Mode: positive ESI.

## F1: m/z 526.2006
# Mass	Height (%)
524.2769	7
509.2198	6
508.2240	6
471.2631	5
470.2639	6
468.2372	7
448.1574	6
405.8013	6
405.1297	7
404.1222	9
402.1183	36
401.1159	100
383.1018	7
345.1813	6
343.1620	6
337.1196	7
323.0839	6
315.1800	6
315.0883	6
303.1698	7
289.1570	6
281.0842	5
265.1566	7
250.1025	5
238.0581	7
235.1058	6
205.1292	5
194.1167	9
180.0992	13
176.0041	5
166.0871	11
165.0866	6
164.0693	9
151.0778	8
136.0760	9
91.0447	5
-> Unassigned. RT 361 s.

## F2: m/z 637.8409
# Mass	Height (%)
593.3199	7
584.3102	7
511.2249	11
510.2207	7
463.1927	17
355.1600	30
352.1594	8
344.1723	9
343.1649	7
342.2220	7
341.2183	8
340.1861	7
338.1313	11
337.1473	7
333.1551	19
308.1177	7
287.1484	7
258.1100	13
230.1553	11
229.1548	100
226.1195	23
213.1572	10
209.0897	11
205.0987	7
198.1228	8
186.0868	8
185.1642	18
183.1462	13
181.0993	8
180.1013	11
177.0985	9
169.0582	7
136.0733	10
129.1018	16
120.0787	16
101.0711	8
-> No annotation. RT 320 s.

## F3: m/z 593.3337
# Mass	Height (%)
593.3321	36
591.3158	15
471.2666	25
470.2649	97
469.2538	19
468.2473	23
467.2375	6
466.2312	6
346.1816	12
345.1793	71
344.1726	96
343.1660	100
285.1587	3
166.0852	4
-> Main product ions: 468.2473 C26H34N3O5+, 466.2312 C26H32N3O5+, 345.1793 C19H25N2O4+, 343.1660 C19H23N2O4+, 166.0852 C9H12NO2+. Ion C33H45N4O6+, likely [M+H]+ of C33H44N4O6; structure open. Likely class: Tetrapyrroles and derivatives. RT 322 s.
Possible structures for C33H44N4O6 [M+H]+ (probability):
- Urobilinogen, CCC1=C(C)C(Cc2[nH]c(Cc3[nH]c(CC4NC(=O)C(C)=C4CC)c(C)c3CCC(=O)O)c(CCC(=O)O)c2C)NC1=O, p=0.30
- CCC1=C(C)C(Cc2[nH]c(Cc3[nH]c(CC4NC(=O)C(CC)=C4C)c(C)c3CCC(=O)O)c(CCC(=O)O)c2C)NC1=O, p=0.03
- CCC=C(C)C(Cc1[nH]c(C=C2N=C(CC3NC(=O)C(C)=C3CC)C(C)=C2CCC(=O)O)c(CCC(=O)O)c1C)NC=O, p=0.03
- something else, p=0.64

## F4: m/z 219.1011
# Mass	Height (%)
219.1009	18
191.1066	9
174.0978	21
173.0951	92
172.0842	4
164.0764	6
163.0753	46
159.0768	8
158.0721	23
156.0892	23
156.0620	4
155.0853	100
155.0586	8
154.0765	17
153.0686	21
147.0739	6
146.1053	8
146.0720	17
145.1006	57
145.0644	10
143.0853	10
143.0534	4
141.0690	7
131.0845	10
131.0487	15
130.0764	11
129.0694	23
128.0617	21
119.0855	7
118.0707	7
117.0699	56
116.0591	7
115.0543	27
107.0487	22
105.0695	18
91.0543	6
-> The ion is C13H15O3+. RT 316 s.

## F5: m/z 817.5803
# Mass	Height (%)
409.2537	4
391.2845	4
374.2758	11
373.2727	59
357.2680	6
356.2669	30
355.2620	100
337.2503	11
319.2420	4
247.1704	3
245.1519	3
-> Assigned ions: 373.2727 C24H37O3+, 355.2620 C24H35O2+. The ion is C48H81O10+. RT 425 s.
Possible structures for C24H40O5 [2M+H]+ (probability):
- cholic acid, CC(CCC(=O)O)C1CCC2C3C(O)CC4CC(O)CCC4(C)C3CC(O)C12C, p=0.30
- something else, p=0.70

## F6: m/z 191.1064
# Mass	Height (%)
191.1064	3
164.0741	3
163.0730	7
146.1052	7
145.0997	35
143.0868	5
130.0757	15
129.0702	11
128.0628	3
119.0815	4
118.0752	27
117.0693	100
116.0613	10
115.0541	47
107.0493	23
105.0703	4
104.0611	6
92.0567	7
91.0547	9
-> The ion is C12H15O2+. RT 316 s.

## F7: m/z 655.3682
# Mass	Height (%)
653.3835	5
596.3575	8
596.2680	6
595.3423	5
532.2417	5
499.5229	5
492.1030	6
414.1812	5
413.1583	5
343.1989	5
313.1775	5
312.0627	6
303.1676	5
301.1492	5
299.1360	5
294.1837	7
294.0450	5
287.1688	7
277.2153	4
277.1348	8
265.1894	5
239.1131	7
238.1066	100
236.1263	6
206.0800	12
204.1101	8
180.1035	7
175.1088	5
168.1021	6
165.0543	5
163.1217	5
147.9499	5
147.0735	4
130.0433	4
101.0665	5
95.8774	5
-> Unknown. RT 431 s.

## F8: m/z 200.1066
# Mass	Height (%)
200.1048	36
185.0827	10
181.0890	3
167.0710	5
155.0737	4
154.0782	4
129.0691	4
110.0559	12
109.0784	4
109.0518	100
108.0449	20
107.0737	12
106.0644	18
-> Peaks explained: 108.0449 C6H6NO+, 106.0644 C7H8N+. Ion C13H14NO+, likely [M+H]+ of C13H13NO; structure open. RT 412 s.

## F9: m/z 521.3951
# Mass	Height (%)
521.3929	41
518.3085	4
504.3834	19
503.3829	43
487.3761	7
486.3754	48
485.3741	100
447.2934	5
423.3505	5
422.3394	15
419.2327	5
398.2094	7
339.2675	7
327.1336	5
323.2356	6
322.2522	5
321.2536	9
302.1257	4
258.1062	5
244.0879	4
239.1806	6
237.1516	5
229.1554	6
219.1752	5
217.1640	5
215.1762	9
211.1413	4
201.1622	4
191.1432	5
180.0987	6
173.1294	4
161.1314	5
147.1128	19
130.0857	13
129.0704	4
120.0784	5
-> Ion C30H53N2O5+, likely [M+H]+ of C30H52N2O5; structure open. RT 391 s.
Possible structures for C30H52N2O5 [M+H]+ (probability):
- Lys-CDCA, CC(CCC(=O)NC(CCCCN)C(=O)O)C1CCC2C3C(O)CC4CC(O)CCC4(C)C3CCC12C, p=0.12
- CC(CCC(=O)NCCCCC(N)C(=O)O)C1CCC2C3C(O)CC4CC(O)CCC4(C)C3CCC12C (in silico), p=0.07
- Lys-DCA, CC(CCC(=O)NC(CCCCN)C(=O)O)C1CCC2C3CCC4CC(O)CCC4(C)C3CC(O)C12C, p=0.04
- something else, p=0.77

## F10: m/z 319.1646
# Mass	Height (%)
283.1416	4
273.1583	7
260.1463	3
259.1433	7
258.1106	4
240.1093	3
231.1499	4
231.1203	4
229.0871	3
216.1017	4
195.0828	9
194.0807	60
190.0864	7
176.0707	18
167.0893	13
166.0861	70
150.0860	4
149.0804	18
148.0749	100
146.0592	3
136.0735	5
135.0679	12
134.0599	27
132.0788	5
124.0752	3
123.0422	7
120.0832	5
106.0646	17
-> Main product ions: 194.0807 C10H12NO3+, 176.0707 C10H10NO2+, 166.0861 C9H12NO2+, 148.0749 C9H10NO+, 134.0599 C8H8NO+, 106.0646 C7H8N+. Ion C17H23N2O4+, likely [M+H]+ of C17H22N2O4; structure open. RT 287 s.

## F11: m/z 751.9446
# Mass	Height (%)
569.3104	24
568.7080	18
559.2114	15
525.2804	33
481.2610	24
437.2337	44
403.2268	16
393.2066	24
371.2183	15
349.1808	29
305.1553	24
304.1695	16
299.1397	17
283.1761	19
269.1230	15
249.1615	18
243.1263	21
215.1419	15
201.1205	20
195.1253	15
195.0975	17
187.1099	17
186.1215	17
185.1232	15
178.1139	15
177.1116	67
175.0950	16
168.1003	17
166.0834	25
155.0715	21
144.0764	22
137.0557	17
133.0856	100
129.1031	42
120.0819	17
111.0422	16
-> No annotation. RT 309 s.

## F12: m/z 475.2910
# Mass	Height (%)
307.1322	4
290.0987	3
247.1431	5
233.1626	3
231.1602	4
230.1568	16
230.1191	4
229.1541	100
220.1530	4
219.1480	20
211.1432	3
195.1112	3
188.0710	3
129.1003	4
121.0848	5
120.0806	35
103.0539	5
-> Ion C25H39N4O5+, likely [M+H]+ of C25H38N4O5; structure open. RT 274 s.
Possible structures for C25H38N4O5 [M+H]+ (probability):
- CCC(C)C(NC(=O)C1CCCN1C(=O)C(Cc1ccccc1)NC(=O)C(N)C(C)C)C(=O)O (in silico), p=0.12
- CC(C)CC(NC(=O)C1CCCN1C(=O)C(Cc1ccccc1)NC(=O)C(N)C(C)C)C(=O)O (in silico), p=0.05
- something else, p=0.83

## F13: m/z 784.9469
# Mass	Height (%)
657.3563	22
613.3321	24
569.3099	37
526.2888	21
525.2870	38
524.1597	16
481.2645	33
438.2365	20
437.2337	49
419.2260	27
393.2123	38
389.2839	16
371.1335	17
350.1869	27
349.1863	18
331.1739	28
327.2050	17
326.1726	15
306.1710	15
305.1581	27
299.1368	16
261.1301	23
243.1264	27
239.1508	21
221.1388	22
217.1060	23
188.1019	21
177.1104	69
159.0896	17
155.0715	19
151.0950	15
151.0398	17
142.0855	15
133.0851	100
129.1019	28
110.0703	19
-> Not annotated. RT 311 s.

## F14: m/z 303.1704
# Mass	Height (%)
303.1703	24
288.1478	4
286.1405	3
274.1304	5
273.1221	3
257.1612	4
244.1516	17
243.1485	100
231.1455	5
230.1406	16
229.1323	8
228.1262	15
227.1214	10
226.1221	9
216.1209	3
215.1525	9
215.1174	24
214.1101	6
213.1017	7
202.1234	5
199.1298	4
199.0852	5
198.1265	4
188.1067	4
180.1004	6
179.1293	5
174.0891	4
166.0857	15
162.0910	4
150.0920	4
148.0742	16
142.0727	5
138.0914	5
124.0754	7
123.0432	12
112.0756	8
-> The ion is C17H23N2O3+. Likely class: Tetrapyrroles and derivatives. RT 386 s.

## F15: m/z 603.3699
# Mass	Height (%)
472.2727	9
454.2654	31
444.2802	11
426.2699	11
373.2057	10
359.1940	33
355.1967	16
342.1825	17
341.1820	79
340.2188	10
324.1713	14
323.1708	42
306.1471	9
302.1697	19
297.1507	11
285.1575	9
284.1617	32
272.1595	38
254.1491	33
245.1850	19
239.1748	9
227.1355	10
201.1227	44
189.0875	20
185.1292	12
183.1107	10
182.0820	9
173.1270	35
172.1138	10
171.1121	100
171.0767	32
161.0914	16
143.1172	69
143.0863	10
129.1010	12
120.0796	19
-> Ion C27H51N6O9+, likely [M+H]+ of C27H50N6O9; structure open. Likely class: Carboxylic acids and derivatives. RT 251 s.

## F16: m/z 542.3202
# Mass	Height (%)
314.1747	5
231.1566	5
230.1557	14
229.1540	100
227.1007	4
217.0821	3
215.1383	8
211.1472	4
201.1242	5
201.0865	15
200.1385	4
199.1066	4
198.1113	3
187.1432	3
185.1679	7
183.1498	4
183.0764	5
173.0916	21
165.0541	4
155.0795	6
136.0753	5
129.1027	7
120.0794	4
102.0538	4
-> Ion C25H44N5O8+, likely [M+H]+ of C25H43N5O8; structure open. RT 246 s.

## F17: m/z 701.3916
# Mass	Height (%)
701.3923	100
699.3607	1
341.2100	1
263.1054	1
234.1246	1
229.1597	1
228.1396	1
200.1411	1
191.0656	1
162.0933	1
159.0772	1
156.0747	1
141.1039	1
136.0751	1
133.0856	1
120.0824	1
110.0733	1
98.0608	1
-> Unassigned. RT 257 s.

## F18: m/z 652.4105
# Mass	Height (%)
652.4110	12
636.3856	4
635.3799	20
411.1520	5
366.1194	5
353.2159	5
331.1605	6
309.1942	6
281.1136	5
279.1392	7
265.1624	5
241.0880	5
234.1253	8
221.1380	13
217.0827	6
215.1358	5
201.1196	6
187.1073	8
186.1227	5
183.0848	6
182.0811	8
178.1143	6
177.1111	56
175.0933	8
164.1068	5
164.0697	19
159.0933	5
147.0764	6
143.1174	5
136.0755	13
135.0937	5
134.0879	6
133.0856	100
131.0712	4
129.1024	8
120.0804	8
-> Ion C28H62NO15+, likely [M+NH4]+ of C28H58O15; structure open. Likely class: Organooxygen compounds. RT 251 s.
Possible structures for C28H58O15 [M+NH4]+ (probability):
- HO-PEG14-OH, OCCOCCOCCOCCOCCOCCOCCOCCOCCOCCOCCOCCOCCOCCO, p=0.30
- something else, p=0.70

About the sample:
The study covers: Homo sapiens, Rattus norvegicus
Acquired on: maXis
Preparation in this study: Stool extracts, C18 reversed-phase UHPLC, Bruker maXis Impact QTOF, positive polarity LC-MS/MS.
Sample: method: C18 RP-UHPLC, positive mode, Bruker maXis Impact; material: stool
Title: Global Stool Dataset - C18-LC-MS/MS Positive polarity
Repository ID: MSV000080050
